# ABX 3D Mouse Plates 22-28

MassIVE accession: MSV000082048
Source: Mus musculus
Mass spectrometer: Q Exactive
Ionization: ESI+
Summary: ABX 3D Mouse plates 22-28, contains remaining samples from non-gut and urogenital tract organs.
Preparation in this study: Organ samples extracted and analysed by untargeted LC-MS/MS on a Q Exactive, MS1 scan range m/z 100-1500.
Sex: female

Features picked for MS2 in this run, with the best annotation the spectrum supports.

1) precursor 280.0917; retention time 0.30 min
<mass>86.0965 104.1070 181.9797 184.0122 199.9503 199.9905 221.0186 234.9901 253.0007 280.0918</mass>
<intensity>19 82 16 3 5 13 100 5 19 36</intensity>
The ion is C8H20NNaO6P+. This ion alone may not settle the call.

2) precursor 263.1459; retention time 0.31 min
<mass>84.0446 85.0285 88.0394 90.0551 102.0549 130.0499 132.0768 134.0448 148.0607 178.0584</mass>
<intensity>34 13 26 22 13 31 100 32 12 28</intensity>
Assigned ions: 134.0448 C4H8NO4+, 132.0768 C4H10N3O2+, 130.0499 C5H8NO3+, 84.0446 C4H6NO+. The ion is C8H19N6O4+. Likely class: Carboxylic acids and derivatives.

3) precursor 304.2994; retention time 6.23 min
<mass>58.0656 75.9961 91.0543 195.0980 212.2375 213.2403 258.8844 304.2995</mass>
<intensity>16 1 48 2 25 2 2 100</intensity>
Assigned ions: 212.2375 C14H30N+, 91.0543 C7H7+, 58.0656 C3H8N+. The ion is C21H38N+. Likely class: Benzene and substituted derivatives.

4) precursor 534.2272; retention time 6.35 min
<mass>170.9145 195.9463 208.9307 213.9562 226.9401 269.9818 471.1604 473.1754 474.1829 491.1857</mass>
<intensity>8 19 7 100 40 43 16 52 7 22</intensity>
Unknown.

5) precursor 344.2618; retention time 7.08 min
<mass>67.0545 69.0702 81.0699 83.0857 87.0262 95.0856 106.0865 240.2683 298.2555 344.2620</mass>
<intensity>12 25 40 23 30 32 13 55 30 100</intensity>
Likely formula C19H37NO2S ([M+H]+, ion C19H38NO2S+). Likely class: Carboxylic acids and derivatives.
Structure candidates for C19H37NO2S [M+H]+, most likely first: 21% CCCCCCCCCCCCCCCC1NC(C(=O)O)CS1 (in silico) | 79% none of these

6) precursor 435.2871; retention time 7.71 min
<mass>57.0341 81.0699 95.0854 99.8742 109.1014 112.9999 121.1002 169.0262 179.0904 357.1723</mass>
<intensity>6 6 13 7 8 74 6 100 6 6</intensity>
Fragments: 169.0262 C4H10O5P+, 112.9999 CH6O4P+, 95.0854 C7H11+. Likely formula C22H43O6P ([M+H]+, ion C22H44O6P+).
Structure candidates for C22H43O6P [M+H]+, most likely first: 15% CCCCCCCCC=CCCCCCCC=COCC(O)COP(=O)(O)OC (in silico) | 85% none of these

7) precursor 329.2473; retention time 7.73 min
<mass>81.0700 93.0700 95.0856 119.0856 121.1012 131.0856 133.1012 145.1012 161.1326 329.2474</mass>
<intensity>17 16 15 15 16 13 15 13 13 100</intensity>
Peaks explained: 133.1012 C10H13+, 121.1012 C9H13+, 119.0856 C9H11+, 95.0856 C7H11+, 93.0700 C7H9+, 81.0700 C6H9+. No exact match. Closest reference: FA 20:4;O ([M+H-H2O]+ 303.2319), shifted by +26.0157 (+C2H2). That gives C22H33O2+. Probably C2H2 more (two carbons and a double bond); the site is not known. The link is tentative.

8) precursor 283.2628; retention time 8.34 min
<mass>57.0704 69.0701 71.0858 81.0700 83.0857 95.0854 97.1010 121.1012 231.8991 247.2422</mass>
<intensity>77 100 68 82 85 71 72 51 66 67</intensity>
Fragment formulas: 83.0857 C6H11+, 81.0700 C6H9+, 69.0701 C5H9+, 57.0704 C4H9+. The ion is C18H35O2+. Likely class: Fatty Acyls.

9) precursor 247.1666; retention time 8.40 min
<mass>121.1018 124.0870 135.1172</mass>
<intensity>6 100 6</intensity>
The ion is C12H19N6+.

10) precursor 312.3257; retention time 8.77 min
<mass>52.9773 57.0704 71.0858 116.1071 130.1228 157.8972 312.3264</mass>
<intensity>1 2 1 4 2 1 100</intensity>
Assigned ions: 130.1228 C7H16NO+, 116.1071 C6H14NO+, 71.0858 C5H11+, 57.0704 C4H9+. Likely formula C20H41NO ([M+H]+, ion C20H42NO+).

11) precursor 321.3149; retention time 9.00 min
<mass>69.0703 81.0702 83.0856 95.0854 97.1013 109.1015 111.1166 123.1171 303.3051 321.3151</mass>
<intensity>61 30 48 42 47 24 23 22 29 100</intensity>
Fragment formulas: 97.1013 C7H13+, 83.0856 C6H11+, 69.0703 C5H9+. The ion is C22H41O+. Likely class: Fatty Acyls.
